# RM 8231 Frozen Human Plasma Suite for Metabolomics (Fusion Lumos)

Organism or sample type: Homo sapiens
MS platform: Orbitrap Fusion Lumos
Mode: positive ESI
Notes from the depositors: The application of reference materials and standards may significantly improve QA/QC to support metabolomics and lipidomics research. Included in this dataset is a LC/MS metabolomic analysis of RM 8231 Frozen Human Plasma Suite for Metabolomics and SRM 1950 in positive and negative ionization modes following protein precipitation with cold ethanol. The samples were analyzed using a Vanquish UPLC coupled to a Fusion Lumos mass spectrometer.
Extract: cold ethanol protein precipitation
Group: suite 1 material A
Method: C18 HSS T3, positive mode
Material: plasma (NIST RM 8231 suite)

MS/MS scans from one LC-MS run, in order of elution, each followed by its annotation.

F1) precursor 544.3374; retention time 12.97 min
[60.0803, 32] [86.0957, 115] [C5H12N+] [87.0991, 35] [104.1062, 35] [124.9990, 53] [C2H6O4P+] [184.0724, 999] [C5H15NO4P+] [185.0757, 376] [186.0769, 251]
Annotation: LPC 20:4, C28H50NO7P, [M+H]+; lysophosphatidylcholine by its class-specific fragments.

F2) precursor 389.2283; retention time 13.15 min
[55.0538, 540] [C4H7+] [67.0536, 638] [C5H7+] [69.0692, 749] [C5H9+] [79.0535, 436] [C6H7+] [81.0329, 416] [C5H5O+] [81.0692, 999] [C6H9+] [83.0847, 392] [C6H11+] [93.0691, 572] [C7H9+] [95.0848, 715] [C7H11+] [105.0691, 458] [C8H9+] [107.0847, 502] [C8H11+] [109.1005, 324] [C8H13+] [117.0686, 349] [C9H9+] [119.0847, 560] [C9H11+] [121.1002, 475] [C9H13+] [131.0847, 553] [C10H11+] [133.1001, 350] [C10H13+] [145.1001, 359] [C11H13+] [159.1158, 282] [C12H15+] [161.1315, 288] [C12H17+] [343.2616, 307] [371.2562, 981]
Annotation: Ion C21H34NaO5+, likely [M+Na]+ of C21H34O5; structure open. Estimated probability 0.92.

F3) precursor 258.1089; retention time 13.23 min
[60.0803, 79] [C3H10N+ (C5H11O6P lost)] [86.0957, 200] [C5H12N+ (C3H9O6P lost)] [104.1062, 999] [C5H14NO+ (C3H7O5P lost)] [124.9989, 222] [C2H6O4P+ (C6H15NO2 lost)] [184.0724, 142] [C5H15NO4P+ (C3H6O2 lost)] [198.9671, 36] [258.1097, 43] [C8H21NO6P+ (precursor)]
Annotation: The ion is C8H21NO6P+. Estimated probability 1.00.

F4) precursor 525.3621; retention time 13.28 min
[60.0804, 95] [C3H10N+] [86.0958, 276] [C5H12N+] [87.0992, 102] [104.1063, 999] [C5H14NO+] [105.1097, 425] [106.1112, 110] [124.9991, 77] [C2H6O4P+] [127.0034, 41] [184.0724, 969] [C5H15NO4P+] [185.0757, 527] [186.0769, 633] [C11H10N2O+•] [187.0800, 145] [507.3513, 76] [C25H52N2O6P+ (H2O lost)] [525.3618, 225] [C25H54N2O7P+ (precursor)]
Annotation: C25H54N2O7P+ fits the precursor and fragments; [M+H]+ of C25H53N2O7P. Structure not assigned.

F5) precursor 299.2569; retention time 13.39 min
[55.0537, 129] [C4H7+] [57.0330, 244] [C3H5O+] [57.0694, 999] [C4H9+] [67.0536, 178] [C5H7+] [69.0692, 226] [C5H9+] [71.0849, 481] [C5H11+] [81.0692, 246] [C6H9+] [83.0850, 123] [C6H11+] [85.1004, 260] [C6H13+] [95.0847, 368] [C7H11+] [104.1061, 582] [109.1003, 211] [C8H13+ (C10H22O3 lost)] [150.0485, 167] [159.0536, 134] [184.0729, 114] [239.0154, 91] [242.0629, 126] [268.9763, 159] [280.0766, 118] [282.9934, 97] [285.0091, 116] [299.2581, 159] [C18H35O3+ (precursor)]
Annotation: The ion is C18H35O3+. Estimated probability 0.99.

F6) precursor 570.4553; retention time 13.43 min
[86.0959, 135] [87.0436, 43] [C4H7O2+] [89.0592, 999] [C4H9O2+] [104.1064, 663] [133.0853, 674] [C6H13O3+] [146.9810, 139] [177.1113, 192] [C8H17O4+] [184.0725, 64] [365.3026, 33] [371.2260, 155] [C16H35O9+ (C13H29N lost)] [511.2765, 227]
Annotation: The ion is C29H64NO9+. Estimated probability 0.97.

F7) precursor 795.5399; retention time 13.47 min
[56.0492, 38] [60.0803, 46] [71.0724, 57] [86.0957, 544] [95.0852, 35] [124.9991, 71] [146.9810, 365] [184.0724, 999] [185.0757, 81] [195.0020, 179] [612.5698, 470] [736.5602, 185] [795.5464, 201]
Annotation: No annotation.

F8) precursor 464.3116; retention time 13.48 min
[55.0538, 45] [C4H7+] [56.0490, 39] [57.0694, 51] [C4H9+] [58.0647, 45] [C3H8N+] [67.0537, 55] [C5H7+] [69.0693, 47] [C5H9+] [70.0646, 33] [81.0692, 68] [C6H9+] [83.0848, 39] [84.0801, 103] [C5H10N+] [86.0957, 79] [C5H12N+] [95.0848, 72] [C7H11+] [97.1004, 31] [109.1003, 33] [292.2986, 999] [C20H38N+ (C3H9O6P lost)] [310.3092, 458] [390.2754, 68] [446.3011, 118] [C23H45NO5P+ (H2O lost)] [464.3138, 81] [C23H47NO6P+ (precursor)]
Annotation: Ion C23H47NO6P+, likely [M+H]+ of C23H46NO6P; structure open. Estimated probability 0.96.
Structure candidates for C23H46NO6P [M+H]+, most likely first: CCCCCC=CCC=CCCCCCCCCNCCOP(=O)(O)OCC(O)CO (in silico) 0.13; something else 0.87

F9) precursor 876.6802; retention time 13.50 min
[60.0803, 37] [86.0957, 171] [C5H12N+] [124.9990, 100] [C2H6O4P+] [184.0725, 999] [C5H15NO4P+] [185.0758, 211] [186.0770, 62]
Annotation: Lipid PC O-44:6 (C52H94NO7P, [M+H]+); chains and positions are not fixed. Estimated probability 0.98.

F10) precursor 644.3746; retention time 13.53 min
[57.0693, 74] [C4H9+] [58.0645, 36] [62.0594, 36] [71.0848, 73] [C5H11+] [85.1004, 44] [C6H13+] [86.0592, 196] [C4H8NO+] [95.0847, 45] [C7H11+] [97.0275, 58] [C5H5O2+] [110.0590, 73] [C6H8NO+] [122.0590, 70] [C7H8NO+] [124.0747, 37] [140.0695, 102] [C7H10NO2+] [152.0695, 122] [C8H10NO2+] [170.0800, 86] [C8H12NO3+] [184.0723, 51] [C5H15NO4P+] [188.0905, 88] [C8H14NO4+] [341.3036, 999] [C21H41O3+]
Annotation: The ion is C29H59NO12P+. Estimated probability 0.99.

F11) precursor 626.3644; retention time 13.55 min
[55.0538, 235] [C4H7+] [57.0694, 424] [C4H9+] [67.0536, 299] [C5H7+] [69.0693, 323] [C5H9+] [71.0849, 240] [C5H11+] [79.0536, 185] [C6H7+] [81.0692, 344] [C6H9+] [83.0847, 255] [C6H11+] [85.1004, 168] [C6H13+] [91.0534, 293] [C7H7+] [93.0691, 263] [C7H9+] [95.0847, 456] [C7H11+] [97.0280, 140] [C5H5O2+] [97.1003, 224] [C7H13+] [105.0690, 188] [C8H9+] [109.1001, 173] [C8H13+] [119.0846, 155] [C9H11+] [140.0697, 150] [C7H10NO2+] [152.0696, 174] [C8H10NO2+] [170.0800, 164] [C8H12NO3+] [340.2940, 155] [341.3035, 999] [C21H41O3+]
Annotation: The ion is C29H57NO11P+. This ion alone may not settle the call. Estimated probability 0.94.

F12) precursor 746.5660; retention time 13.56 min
[67.0536, 41] [C5H7+] [69.0693, 31] [81.0692, 51] [C6H9+] [86.0957, 122] [C5H12N+] [95.0847, 41] [C7H11+] [124.9990, 66] [C2H6O4P+] [146.9809, 459] [184.0725, 999] [C5H15NO4P+] [601.5195, 36] [623.5013, 98]
Annotation: Ion C41H81NO8P+, likely [M+H]+ of C41H80NO8P; structure open. Class: Glycerophospholipids. Estimated probability 1.00.

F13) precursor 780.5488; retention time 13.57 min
[86.0957, 201] [C5H12N+] [124.9990, 72] [146.9809, 175] [C2H5NaO4P+] [184.0725, 999] [597.4859, 46]
Annotation: The ion is C42H80NNaO8P+. Class: Glycerophospholipids. This ion alone may not settle the call. Estimated probability 0.98.

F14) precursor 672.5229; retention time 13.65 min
[57.0694, 36] [71.0850, 33] [86.0956, 147] [87.0434, 75] [C4H7O2+] [89.0589, 999] [C4H9O2+] [104.1061, 370] [133.0848, 632] [C6H13O3+] [177.1106, 159] [C8H17O4+] [221.1384, 40] [459.2791, 30] [478.3291, 38] [546.5948, 34] [547.2560, 32]
Annotation: The ion is C34H74NO11+. Class: Organooxygen compounds. Estimated probability 0.98.

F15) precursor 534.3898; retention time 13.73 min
[60.0803, 49] [C3H10N+] [86.0957, 130] [C5H12N+] [104.1062, 999] [C5H14NO+] [124.9989, 59] [C2H6O4P+] [184.0723, 178] [C5H15NO4P+] [534.3889, 139] [C28H57NO6P+ (precursor)]
Annotation: The ion is C28H57NO6P+. Estimated probability 0.99.

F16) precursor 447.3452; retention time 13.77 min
[55.0537, 287] [C4H7+] [57.0694, 265] [C4H9+] [67.0536, 240] [C5H7+] [69.0692, 319] [C5H9+] [73.0460, 180] [81.0691, 470] [C6H9+] [83.0849, 186] [C6H11+] [91.0566, 276] [93.0692, 285] [C7H9+] [95.0847, 343] [C7H11+] [107.0847, 221] [C8H11+] [109.1004, 226] [C8H13+] [119.0845, 276] [C9H11+] [161.0953, 179] [C11H13O+] [161.1315, 214] [C12H17+] [175.1474, 239] [C13H19+] [217.1570, 216] [C15H21O+] [361.0257, 218] [387.3246, 191] [411.3239, 442] [C28H43O2+ (2 H2O lost)] [429.3351, 289] [447.3450, 999] [C28H47O4+ (precursor)]
Annotation: The ion is C28H47O4+. Estimated probability 0.97.

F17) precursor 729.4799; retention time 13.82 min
[55.0538, 75] [C4H7+] [57.0694, 47] [C4H9+] [67.0537, 114] [C5H7+] [69.0329, 107] [C4H5O+] [69.0693, 87] [C5H9+] [79.0536, 91] [C6H7+] [81.0692, 126] [C6H9+] [83.0848, 64] [C6H11+] [91.0535, 55] [C7H7+] [93.0691, 84] [C7H9+] [95.0847, 125] [C7H11+] [97.0640, 76] [C6H9O+] [97.1003, 41] [C7H13+] [107.0846, 46] [C8H11+] [109.1003, 50] [C8H13+] [119.0846, 32] [121.1003, 58] [C9H13+] [135.1159, 37] [146.9808, 999] [C2H5NaO4P+] [279.2670, 189] [C19H35O+] [605.4880, 151] [729.4796, 94] [C41H71NaO7P+ (precursor)]
Annotation: The ion is C41H71NaO7P+. This ion alone may not settle the call. Estimated probability 0.96.

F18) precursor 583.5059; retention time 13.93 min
[55.0538, 579] [C4H7+] [57.0694, 484] [C4H9+] [67.0536, 983] [C5H7+] [69.0329, 683] [C4H5O+] [69.0692, 715] [C5H9+] [71.0849, 294] [C5H11+] [79.0535, 694] [C6H7+] [81.0692, 962] [C6H9+] [83.0848, 574] [C6H11+] [91.0534, 533] [C7H7+] [93.0690, 757] [C7H9+] [95.0847, 873] [C7H11+] [97.0640, 564] [C6H9O+] [97.1003, 344] [C7H13+] [105.0690, 353] [C8H9+] [107.0847, 371] [C8H11+] [109.1003, 391] [C8H13+] [119.0846, 302] [C9H11+] [121.1002, 529] [C9H13+] [131.0847, 214] [C10H11+] [135.1158, 284] [C10H15+] [279.2670, 999] [C19H35O+]
Annotation: Best ion formula, uncertain: C39H67O3+. This ion alone may not settle the call. Estimated probability 0.83.

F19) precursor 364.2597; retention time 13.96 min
[55.0540, 65] [C4H7+] [56.0493, 52] [C3H6N+] [57.0696, 39] [58.0649, 65] [C3H8N+] [67.0539, 30] [69.0695, 59] [C5H9+] [81.0694, 35] [83.0850, 42] [C6H11+] [84.0803, 203] [C5H10N+] [266.2829, 999] [C18H36N+ (H3PO4 lost)] [364.2595, 296] [C18H39NO4P+ (precursor)]
Annotation: The ion is C18H39NO4P+. Possibly formed in the source. Estimated probability 0.94.

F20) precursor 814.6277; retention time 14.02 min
[57.0694, 75] [C4H9+] [71.0849, 65] [C5H11+] [85.1004, 41] [C6H13+] [86.0957, 224] [C5H12N+] [124.9990, 68] [C2H6O4P+] [146.9809, 111] [184.0724, 999] [C5H15NO4P+] [631.5062, 43]
Annotation: Ion C46H89NO8P+, likely [M+H]+ of C46H88NO8P; structure open. Estimated probability 0.96.

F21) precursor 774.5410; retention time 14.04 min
[55.0539, 53] [C4H7+] [67.0538, 201] [C5H7+] [69.0694, 50] [C5H9+] [79.0537, 145] [C6H7+] [81.0693, 149] [C6H9+] [86.0959, 164] [C5H12N+] [91.0536, 142] [C7H7+] [93.0693, 136] [C7H9+] [95.0849, 112] [C7H11+] [105.0691, 94] [C8H9+] [107.0848, 66] [C8H11+] [119.0849, 72] [C9H11+] [121.1005, 52] [C9H13+] [124.9990, 87] [C2H6O4P+] [131.0847, 72] [C10H11+] [146.9809, 203] [184.0724, 999] [C5H15NO4P+] [185.0755, 191] [186.0767, 67] [292.2986, 87] [C20H38N+] [385.2721, 380] [C25H37O3+] [390.2747, 111] [C20H41NO4P+]
Annotation: The ion is C45H77NO7P+. Estimated probability 0.99.

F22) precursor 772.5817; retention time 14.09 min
[60.0805, 33] [67.0538, 98] [C5H7+] [79.0538, 76] [C6H7+] [81.0694, 80] [C6H9+] [86.0959, 142] [C5H12N+] [87.0993, 31] [91.0537, 91] [C7H7+] [93.0693, 75] [C7H9+] [95.0849, 57] [C7H11+] [105.0692, 53] [C8H9+] [107.0850, 39] [119.0849, 39] [124.9991, 89] [C2H6O4P+] [131.0849, 34] [133.1006, 33] [146.9809, 83] [184.0725, 999] [C5H15NO4P+] [185.0758, 243] [186.0770, 89] [292.2986, 53] [C20H38N+] [385.2723, 259] [390.2753, 75] [C27H36NO+]
Annotation: Best ion formula, uncertain: C43H83NO8P+.

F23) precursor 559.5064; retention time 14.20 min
[55.0536, 448] [C4H7+] [57.0693, 449] [C4H9+] [67.0535, 723] [C5H7+] [69.0327, 401] [C4H5O+] [69.0691, 663] [C5H9+] [71.0847, 247] [C5H11+] [79.0533, 341] [C6H7+] [81.0690, 975] [C6H9+] [83.0846, 534] [C6H11+] [93.0689, 515] [C7H9+] [95.0845, 999] [C7H11+] [97.0638, 326] [C6H9O+] [97.1002, 383] [C7H13+] [107.0845, 379] [C8H11+] [109.1001, 472] [C8H13+] [119.0844, 180] [C9H11+] [121.1000, 464] [C9H13+] [123.1157, 208] [C9H15+] [133.1001, 164] [C10H13+] [135.1156, 298] [C10H15+] [149.1313, 161] [C11H17+] [279.2668, 618] [C19H35O+]
Annotation: Best ion formula, uncertain: C37H67O3+. Estimated probability 0.54.

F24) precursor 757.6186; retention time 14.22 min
[86.0957, 176] [C5H12N+] [124.9990, 67] [C2H6O4P+] [146.9809, 244] [184.0726, 999] [C5H15NO4P+] [574.4883, 39]
Annotation: Lipid SM 38:2;O2 (C43H85N2O6P, [M+H]+); chains and positions are not fixed. Estimated probability 0.96.

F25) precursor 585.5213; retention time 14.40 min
[57.0330, 379] [C3H5O+] [57.0694, 999] [C4H9+] [69.0692, 37] [71.0849, 779] [C5H11+] [79.0535, 30] [81.0692, 40] [C6H9+] [85.1004, 508] [C6H13+] [95.0847, 41] [C7H11+] [99.1159, 63] [C7H15+] [585.5203, 52] [C39H69O3+ (precursor)]
Annotation: Best ion formula, uncertain: C39H69O3+. This ion alone may not settle the call. Estimated probability 0.56.
